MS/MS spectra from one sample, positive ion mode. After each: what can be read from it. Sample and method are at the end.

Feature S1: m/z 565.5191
265.2536 = 1.00 = C18H33O+, 247.2427 = 0.34 = C18H31+, 529.5038 = 0.17, 283.2626 = 0.17 = C18H35O2+, 83.0847 = 0.15 = C6H11+, 266.2575 = 0.15, 97.1016 = 0.12 = C7H13+, 135.1166 = 0.10 = C10H15+, 121.1004 = 0.09 = C9H13+, 125.0951 = 0.08 = C8H13O+, 171.1386 = 0.08 = C10H19O2+, 139.1114 = 0.07 = C9H15O+, 109.0994 = 0.07, 95.0863 = 0.07 = C7H11+, 167.1438 = 0.07, 111.0815 = 0.06, 163.1479 = 0.06 = C12H19+, 97.0641 = 0.06 = C6H9O+, 149.1306 = 0.06, 199.1711 = 0.06, 157.1237 = 0.06, 185.1512 = 0.05, 284.2691 = 0.05, 530.4920 = 0.05, 137.1329 = 0.05 = C10H17+, 265.2929 = 0.05, 107.0839 = 0.05, 161.1274 = 0.05
Assignment: Composition C36H69O4+; not identified further. Class: Fatty Acyls. (p = 1.00). Observed at 7.0 min.

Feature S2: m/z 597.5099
299.2589 = 1.00 = C18H35O3+, 141.1269 = 0.19 = C9H17O+, 300.2627 = 0.14, 123.1160 = 0.08 = C9H15+, 81.0690 = 0.08 = C6H9+, 281.2479 = 0.07 = C18H33O2+, 253.2519 = 0.07 = C17H33O+, 263.2372 = 0.06 = C18H31O+, 97.1006 = 0.05 = C7H13+, 245.2259 = 0.04 = C18H29+, 95.0850 = 0.04, 83.0851 = 0.04, 109.1001 = 0.03, 235.2432 = 0.03, 133.1021 = 0.03, 301.2637 = 0.03
Assignment: Composition C36H69O6+; not identified further. Class: Fatty Acyls. (p = 1.00). Observed at 5.7 min.

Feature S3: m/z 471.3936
177.1024 = 1.00 = C10H13N2O+, 471.3937 = 0.85 = C30H51N2O2+ (precursor), 159.0911 = 0.73 = C10H11N2+, 160.0765 = 0.52, 453.3817 = 0.47 = C30H49N2O+, 132.0812 = 0.14 = C9H10N+, 454.3890 = 0.12 = C30H50N2O+•, 142.0654 = 0.09 = C10H8N+, 130.0627 = 0.09, 118.0642 = 0.08 = C8H8N+, 178.1020 = 0.08, 161.0828 = 0.07, 469.3369 = 0.06, 84.0386 = 0.05, 160.0425 = 0.05, 134.0626 = 0.05, 132.0438 = 0.04 = C8H6NO+, 144.0656 = 0.04, 307.2099 = 0.04, 81.0706 = 0.03, 109.0291 = 0.03, 179.1046 = 0.03, 140.0483 = 0.03, 95.0926 = 0.03, 209.0663 = 0.03, 133.0835 = 0.03, 157.9874 = 0.03, 277.2874 = 0.03
Assignment: [M+H]+ of C30H50N2O2: N-arachinoyl-5-hydroxytryptamide, CCCCCCCCCCCCCCCCCCCC(=O)NCCc1c[nH]c2ccc(O)cc12, or an isomer much like it. Class: Indoles and derivatives. (p = 0.91). Observed at 8.3 min.
Structure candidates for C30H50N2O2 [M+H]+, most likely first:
N-arachinoyl-5-hydroxytryptamide, CCCCCCCCCCCCCCCCCCCC(=O)NCCc1c[nH]c2ccc(O)cc12: 0.91
something else: 0.09

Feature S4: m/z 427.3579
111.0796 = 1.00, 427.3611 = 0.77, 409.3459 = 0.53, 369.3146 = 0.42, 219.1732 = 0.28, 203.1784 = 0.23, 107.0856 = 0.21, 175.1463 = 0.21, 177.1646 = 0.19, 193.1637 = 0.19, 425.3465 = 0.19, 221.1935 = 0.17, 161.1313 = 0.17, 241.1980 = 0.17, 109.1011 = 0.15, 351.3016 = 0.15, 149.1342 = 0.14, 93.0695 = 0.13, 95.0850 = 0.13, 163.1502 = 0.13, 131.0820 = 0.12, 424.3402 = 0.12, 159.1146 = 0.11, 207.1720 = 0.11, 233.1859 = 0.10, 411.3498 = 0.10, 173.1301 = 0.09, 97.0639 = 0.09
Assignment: Not annotated. Observed at 5.0 min.

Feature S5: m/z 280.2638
263.2364 = 1.00 = C18H31O+, 280.2623 = 0.97 = C18H34NO+ (precursor), 245.2264 = 0.39 = C18H29+, 264.2388 = 0.21, 81.0692 = 0.18 = C6H9+, 175.1471 = 0.15, 97.1003 = 0.12 = C7H13+, 221.2259 = 0.11 = C16H29+, 246.2287 = 0.11, 222.2385 = 0.10, 195.1794 = 0.10, 166.1724 = 0.09, 135.1123 = 0.09, 114.0895 = 0.08, 212.1968 = 0.08, 179.1798 = 0.07 = C13H23+, 149.1342 = 0.06, 154.1230 = 0.06 = C9H16NO+, 262.2440 = 0.06, 123.1086 = 0.06, 147.1199 = 0.06, 161.1318 = 0.06, 163.1474 = 0.06 = C12H19+, 218.1967 = 0.06, 98.1052 = 0.06, 142.1165 = 0.06, 219.2083 = 0.06, 127.1149 = 0.05
Assignment: Composition C18H34NO+; not identified further. (p = 0.97). Observed at 5.9 min.

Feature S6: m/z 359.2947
359.2940 = 1.00 = C24H39O2+ (precursor), 135.1171 = 0.26 = C10H15+, 195.1381 = 0.17 = C12H19O2+, 149.1313 = 0.16 = C11H17+, 341.2842 = 0.16 = C24H37O+, 95.0863 = 0.14 = C7H11+, 177.1636 = 0.13 = C13H21+, 121.1022 = 0.13, 263.1991 = 0.13 = C17H27O2+, 249.1855 = 0.13 = C16H25O2+, 209.1526 = 0.11 = C13H21O2+, 109.1004 = 0.11 = C8H13+, 342.2866 = 0.10, 163.1474 = 0.10 = C12H19+, 81.0689 = 0.09 = C6H9+, 323.2786 = 0.08, 181.1222 = 0.08 = C11H17O2+, 223.1681 = 0.07 = C14H23O2+, 93.0689 = 0.06 = C7H9+, 133.1011 = 0.06 = C10H13+, 83.0838 = 0.06, 203.1812 = 0.06, 177.1279 = 0.06 = C12H17O+, 151.1127 = 0.05, 147.1168 = 0.05 = C11H15+, 231.2079 = 0.05, 235.1684 = 0.05 = C15H23O2+, 245.2257 = 0.05 = C18H29+
Assignment: Composition C24H39O2+; not identified further. Class: Steroids and steroid derivatives. (p = 1.00). Observed at 5.1 min.

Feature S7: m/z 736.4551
308.0906 = 1.00, 165.0905 = 0.36 = C10H13O2+, 179.0472 = 0.19, 162.0226 = 0.12 = C5H8NO3S+, 233.0606 = 0.09 = C16H9O2+, 309.0966 = 0.08, 76.0207 = 0.06 = C2H6NS+, 310.0834 = 0.04, 429.3644 = 0.04, 142.0313 = 0.03, 311.0857 = 0.03, 137.0923 = 0.03, 163.0296 = 0.03, 170.0278 = 0.02
Assignment: Likely formula C39H65N3O8S ([M+H]+, ion C39H66N3O8S+). (p = 0.92). Observed at 6.8 min.

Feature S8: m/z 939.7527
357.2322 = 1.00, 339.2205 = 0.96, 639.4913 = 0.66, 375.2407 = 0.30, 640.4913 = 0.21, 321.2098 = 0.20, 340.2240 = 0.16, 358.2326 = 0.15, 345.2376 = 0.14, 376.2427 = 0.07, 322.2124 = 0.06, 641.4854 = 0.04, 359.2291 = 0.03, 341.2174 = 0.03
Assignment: Unassigned. Observed at 5.5 min.

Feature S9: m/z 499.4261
499.4278 = 1.00 = C32H55N2O2+ (precursor), 177.1021 = 0.54 = C10H13N2O+, 159.0922 = 0.51 = C10H11N2+, 160.0756 = 0.45 = C10H10NO+, 481.4178 = 0.41, 132.0434 = 0.11 = C8H6NO+, 132.0803 = 0.10 = C9H10N+, 482.4214 = 0.08, 142.0649 = 0.07 = C10H8N+, 130.0643 = 0.07 = C9H8N+, 480.4742 = 0.05, 323.3282 = 0.05, 161.0784 = 0.04, 131.0609 = 0.03, 148.0760 = 0.03 = C9H10NO+, 84.0423 = 0.02, 115.0550 = 0.02 = C9H7+, 178.1083 = 0.02, 117.0573 = 0.02, 340.3589 = 0.02, 305.3211 = 0.02, 137.1345 = 0.02, 416.3896 = 0.01, 134.0615 = 0.01, 209.2304 = 0.01, 133.0541 = 0.01
Assignment: Level 3: C32H54N2O2 | [M+H]+ | N-behenoyl-5-hydroxytryptamide or isomer | CCCCCCCCCCCCCCCCCCCCCC(=O)NCCc1c[nH]c2ccc(O)cc12 Chain isomers are possible. (Organoheterocyclic compounds / Indoles and derivatives). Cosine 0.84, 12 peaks. Observed at 8.8 min.

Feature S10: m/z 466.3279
466.3301 = 1.00 = C23H49NO6P+ (precursor), 294.3156 = 0.44 = C20H40N+, 448.3177 = 0.21 = C23H47NO5P+, 312.3236 = 0.21 = C20H42NO+, 425.3035 = 0.15 = C21H46O6P+, 295.3180 = 0.10, 392.2919 = 0.09 = C20H43NO4P+, 155.0121 = 0.09, 142.0247 = 0.08, 198.0529 = 0.08 = C5H13NO5P+, 165.0914 = 0.07 = C10H13O2+, 137.1022 = 0.05, 461.9125 = 0.04, 198.0218 = 0.04, 450.3223 = 0.04, 124.0229 = 0.04, 82.9402 = 0.04, 235.1589 = 0.04, 113.1302 = 0.03, 243.1029 = 0.03, 393.2956 = 0.03, 423.2887 = 0.03 = C21H44O6P+, 98.9842 = 0.03 = H4O4P+, 159.1114 = 0.03, 327.3254 = 0.03 = C21H43O2+, 128.9511 = 0.03, 84.0849 = 0.03, 133.1011 = 0.03 = C10H13+
Assignment: Composition C23H49NO6P+; not identified further. (p = 0.99). Observed at 5.6 min.

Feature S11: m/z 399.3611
399.3592 = 1.00 = C28H47O+ (precursor), 109.0637 = 0.54 = C7H9O+, 97.0645 = 0.41 = C6H9O+, 123.0801 = 0.15 = C8H11O+, 110.0668 = 0.08, 135.1163 = 0.05 = C10H15+, 121.1019 = 0.05 = C9H13+, 133.0970 = 0.05, 255.2153 = 0.05, 381.3578 = 0.05, 93.0684 = 0.05, 145.0986 = 0.05, 163.1487 = 0.05 = C12H19+, 81.0679 = 0.04, 95.0870 = 0.04, 273.2246 = 0.04, 163.1082 = 0.04, 329.3176 = 0.04 = C24H41+, 183.1160 = 0.04 = C14H15+, 173.1354 = 0.04, 157.1006 = 0.03 = C12H13+, 97.0988 = 0.03, 185.1296 = 0.03, 109.1009 = 0.03 = C8H13+, 84.0500 = 0.02, 303.2903 = 0.02, 79.0535 = 0.02 = C6H7+, 98.0715 = 0.02
Assignment: Likely formula C28H46O ([M+H]+, ion C28H47O+). Class: Steroids and steroid derivatives. (p = 0.94). Observed at 9.3 min.
Structure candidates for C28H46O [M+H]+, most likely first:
campest-4-en-3-one, CC(C)C(C)CCC(C)C1CCC2C3CCC4=CC(=O)CCC4(C)C3CCC12C: 0.48
CCC(C)CCCC(C)C1CCC2C3CCC4=CC(=O)CCC4(C)C3CCC12C: 0.10
CCC(CCCC1CCC2C3CCC4=CC(=O)CCC4(C)C3CCC12C)C(C)C: 0.04
CC(C)CCCC(C)C1CCC2C3C(C)CC4=CC(=O)CCC4(C)C3CCC12C: 0.04
CC(C)CCCC(C)C1CCC2C3CC(C)C4=CC(=O)CCC4(C)C3CCC12C: 0.04
something else: 0.30

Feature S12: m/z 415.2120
119.0852 = 1.00 = C9H11+, 381.3221 = 0.28, 355.2734 = 0.17, 120.0891 = 0.16, 107.0849 = 0.14 = C8H11+, 413.2672 = 0.13, 135.0832 = 0.12, 255.2112 = 0.10 = C19H27+, 133.0647 = 0.10 = C9H9O+, 399.3213 = 0.08, 91.0525 = 0.07, 305.2113 = 0.07, 129.0555 = 0.07, 195.1358 = 0.07, 269.0746 = 0.07, 273.2197 = 0.06, 117.8803 = 0.06, 164.1332 = 0.06, 175.1387 = 0.05, 263.1796 = 0.05 = C20H23+, 115.0550 = 0.05 = C9H7+, 234.1522 = 0.05, 155.0854 = 0.05 = C12H11+, 167.0663 = 0.05, 297.2534 = 0.05, 215.1763 = 0.04, 271.2028 = 0.04, 102.0537 = 0.04
Assignment: Composition C24H31O6+; not identified further. (p = 0.95). Observed at 4.0 min.

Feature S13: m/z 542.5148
524.5028 = 1.00 = C33H66NO3+, 542.5163 = 0.26 = C33H68NO4+ (precursor), 525.5087 = 0.25, 270.2802 = 0.15 = C17H36NO+, 252.2664 = 0.14 = C17H34N+, 506.4922 = 0.13 = C33H64NO2+, 526.5187 = 0.10, 272.2510 = 0.05, 95.0848 = 0.04 = C7H11+, 507.5111 = 0.03, 271.2810 = 0.03, 524.4152 = 0.03, 267.0108 = 0.02, 81.0673 = 0.02
Assignment: Likely formula C33H67NO4 ([M+H]+, ion C33H68NO4+). Class: Sphingolipids. (p = 0.97). Observed at 9.1 min.

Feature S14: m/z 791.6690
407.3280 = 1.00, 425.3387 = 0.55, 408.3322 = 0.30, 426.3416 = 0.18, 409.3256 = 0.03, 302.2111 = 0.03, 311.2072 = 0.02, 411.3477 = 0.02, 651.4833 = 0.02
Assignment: Composition C54H88NaO2+; not identified further. Class: Steroids and steroid derivatives. (p = 0.97). Observed at 9.0 min.

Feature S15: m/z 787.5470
787.5473 = 1.00 = C48H76NaO7+ (precursor), 395.2544 = 0.47 = C24H36NaO3+, 396.2601 = 0.12, 415.2798 = 0.07 = C24H40NaO4+, 416.2802 = 0.05, 397.2736 = 0.04 = C26H37O3+, 428.2708 = 0.03, 771.5579 = 0.03, 420.2320 = 0.03, 126.1116 = 0.03, 253.0425 = 0.03, 166.0833 = 0.03, 351.1106 = 0.02, 125.0862 = 0.02, 403.2868 = 0.02, 462.2154 = 0.02, 357.2789 = 0.02 = C24H37O2+, 193.0877 = 0.02, 770.5549 = 0.02, 522.4955 = 0.02, 772.5706 = 0.02, 405.2808 = 0.02, 416.2007 = 0.02, 785.5389 = 0.02, 342.3126 = 0.02, 417.2872 = 0.02, 167.0865 = 0.02, 175.1457 = 0.02
Assignment: Composition C48H76NaO7+; not identified further. This ion alone may not settle the call. (p = 0.94). Observed at 7.2 min.

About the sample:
Organism: Homo sapiens
Instrument: maXis
Sample: extract: methanol-water (1:1); clinical group: healthy; material: feces; method: reverse phase C18, ESI positive, maXis II
Title: twin study
